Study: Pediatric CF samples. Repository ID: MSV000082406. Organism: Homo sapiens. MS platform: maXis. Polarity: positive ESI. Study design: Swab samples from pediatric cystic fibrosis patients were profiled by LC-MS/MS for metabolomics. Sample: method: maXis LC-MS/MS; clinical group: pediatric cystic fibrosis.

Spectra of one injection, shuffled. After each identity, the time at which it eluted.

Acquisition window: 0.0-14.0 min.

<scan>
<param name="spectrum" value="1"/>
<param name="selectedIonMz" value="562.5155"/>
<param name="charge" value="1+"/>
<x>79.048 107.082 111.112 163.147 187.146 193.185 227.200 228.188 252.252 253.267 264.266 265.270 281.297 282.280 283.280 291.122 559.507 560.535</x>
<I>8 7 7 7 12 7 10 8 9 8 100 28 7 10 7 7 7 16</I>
<ann>"" "" "" "C12H19+" "" "" "C14H27O2+" "" "" "" "" "" "" "" "" "" "" ""</ann>
</scan>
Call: Cer 18:1;O2/18:2, C36H67NO3, [M+H]+; ceramide by its class-specific fragments. Retention 11.44 min.

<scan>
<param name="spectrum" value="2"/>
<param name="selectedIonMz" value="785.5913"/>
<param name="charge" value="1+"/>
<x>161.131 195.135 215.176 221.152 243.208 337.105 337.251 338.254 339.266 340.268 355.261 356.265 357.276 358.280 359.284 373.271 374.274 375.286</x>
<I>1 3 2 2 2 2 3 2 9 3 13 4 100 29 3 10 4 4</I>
<ann>"" "" "" "" "" "" "" "" "C24H35O+" "" "C24H35O2+" "" "C24H37O2+" "" "" "C24H37O3+" "" "C24H39O3+"</ann>
</scan>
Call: Ion formula C48H81O8+; adduct and structure open. Retention 6.31 min.
Ranked candidates for C24H40O4 [2M+H]+: 30% Deoxycholic acid, CC(CCC(=O)O)C1CCC2C3CCC4CC(O)CCC4(C)C3CC(O)C12C; 13% ChenoDeoxyCholic acid, CC(CCC(=O)O)C1CCC2C3C(O)CC4CC(O)CCC4(C)C3CCC12C; 5% Hyodeoxycholic acid, CC(CCC(=O)O)C1CCC2C3CC(O)C4CC(O)CCC4(C)C3CCC12C; 4% CC(CCC(=O)O)C1CCC2C3CCC4CC(O)CCC4(C)C3C(O)CC12C; 3% 1beta,3alpha-Dihydroxy-5beta-cholan-24-oic Acid, CC(CCC(=O)O)C1CCC2C3CCC4CC(O)CC(O)C4(C)C3CCC12C; 45% not listed

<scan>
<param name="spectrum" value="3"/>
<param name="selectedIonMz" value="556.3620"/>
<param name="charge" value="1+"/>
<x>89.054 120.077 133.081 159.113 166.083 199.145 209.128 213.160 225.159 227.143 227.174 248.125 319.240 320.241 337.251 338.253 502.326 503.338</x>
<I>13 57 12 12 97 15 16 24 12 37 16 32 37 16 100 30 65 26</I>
<ann>"" "" "" "" "" "" "" "" "" "C16H19O+" "" "" "C24H31+" "" "C24H33O+" "" "C30H46O6+•" ""</ann>
</scan>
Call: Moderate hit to Phe-CA, CC(CCC(=O)NC(Cc1ccccc1)C(=O)O)C1CCC2C3C(O)CC4CC(O)CCC4(C)C3CC(O)C12C; C33H49NO6 as [M+H]+. The formula is firmer than the structure. Retention 5.78 min.

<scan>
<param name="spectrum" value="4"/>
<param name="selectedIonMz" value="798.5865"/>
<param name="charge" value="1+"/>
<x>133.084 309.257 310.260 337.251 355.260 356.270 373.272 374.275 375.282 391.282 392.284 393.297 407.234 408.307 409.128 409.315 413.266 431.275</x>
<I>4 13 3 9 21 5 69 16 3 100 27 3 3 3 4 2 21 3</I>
<ann>"" "C23H33+" "" "C24H33O+" "" "" "C24H37O3+" "" "" "C24H39O4+" "" "" "" "" "" "" "C26H37O4+" ""</ann>
</scan>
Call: Ion formula C48H80NO8+; adduct and structure open. This ion alone may not settle the call. Retention 5.94 min.

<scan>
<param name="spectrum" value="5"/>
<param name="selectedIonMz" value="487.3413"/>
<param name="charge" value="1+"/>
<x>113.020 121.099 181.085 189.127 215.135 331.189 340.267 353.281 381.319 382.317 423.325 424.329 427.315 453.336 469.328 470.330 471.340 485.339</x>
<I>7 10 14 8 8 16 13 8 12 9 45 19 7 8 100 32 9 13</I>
<ann>"" "" "C10H13O3+" "C13H17O+" "" "C20H27O4+" "" "" "" "" "C29H43O2+ loss of CH2O2 + H2O" "" "" "" "C30H45O4+ loss of H2O" "" "" ""</ann>
</scan>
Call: Ion formula C30H47O5+; adduct and structure open. Retention 8.10 min.

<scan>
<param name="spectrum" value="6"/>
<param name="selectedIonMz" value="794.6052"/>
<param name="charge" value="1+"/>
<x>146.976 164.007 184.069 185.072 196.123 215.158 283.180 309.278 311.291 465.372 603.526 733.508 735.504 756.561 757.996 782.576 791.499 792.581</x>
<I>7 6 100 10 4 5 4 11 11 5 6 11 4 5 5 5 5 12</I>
<ann>"" "C2H8NNaO4P+" "" "" "" "" "" "C20H37O2+" "" "" "" "" "" "" "" "" "" ""</ann>
</scan>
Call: Ion formula C44H86NNaO7P+; adduct and structure open. This ion alone may not settle the call. Retention 9.42 min.

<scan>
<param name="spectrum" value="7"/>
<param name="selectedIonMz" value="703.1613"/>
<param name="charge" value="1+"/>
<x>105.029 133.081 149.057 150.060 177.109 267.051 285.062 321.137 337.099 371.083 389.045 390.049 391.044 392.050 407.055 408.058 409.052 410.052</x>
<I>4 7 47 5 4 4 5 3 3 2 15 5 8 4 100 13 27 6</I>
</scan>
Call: C39H21F2N8O4+ fits the precursor and fragments; [M+H]+ of C39H20F2N8O4. Structure not assigned. Retention 6.40 min.

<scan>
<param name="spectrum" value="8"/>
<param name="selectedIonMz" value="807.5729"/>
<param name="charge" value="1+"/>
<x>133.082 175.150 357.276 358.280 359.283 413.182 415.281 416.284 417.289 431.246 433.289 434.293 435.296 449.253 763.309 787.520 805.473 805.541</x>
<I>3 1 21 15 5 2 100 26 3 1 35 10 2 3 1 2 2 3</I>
<ann>"" "" "C22H38NaO2+" "" "" "" "C24H40NaO4+" "" "" "" "" "" "" "" "" "" "" ""</ann>
</scan>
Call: Ion formula C48H80NaO8+; adduct and structure open. Retention 6.18 min.

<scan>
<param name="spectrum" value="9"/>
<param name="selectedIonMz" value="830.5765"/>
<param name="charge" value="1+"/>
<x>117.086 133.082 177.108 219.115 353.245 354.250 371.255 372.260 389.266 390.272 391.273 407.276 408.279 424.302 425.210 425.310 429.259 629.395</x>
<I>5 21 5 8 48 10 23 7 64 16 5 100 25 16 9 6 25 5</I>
<ann>"" "" "" "C17H15+" "C24H33O2+" "" "C24H35O3+" "" "C24H37O4+" "" "" "C24H39O5+" "" "" "C29H29O3+" "C21H45O8+" "" ""</ann>
</scan>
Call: Ion formula C48H80NO10+; adduct and structure open. This ion alone may not settle the call. Retention 5.16 min.

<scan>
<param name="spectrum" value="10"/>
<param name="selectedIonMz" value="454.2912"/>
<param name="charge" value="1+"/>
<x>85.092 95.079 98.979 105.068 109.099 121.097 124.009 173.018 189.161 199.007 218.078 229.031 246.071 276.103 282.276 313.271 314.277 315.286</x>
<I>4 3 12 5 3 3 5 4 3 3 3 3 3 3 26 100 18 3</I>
<ann>"" "" "" "" "" "" "" "" "" "" "" "" "" "" "" "C19H37O3+" "" ""</ann>
</scan>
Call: [M+H]+ of LPE 16:0, C21H44NO7P (rule-based lipid annotation). Retention 6.65 min.
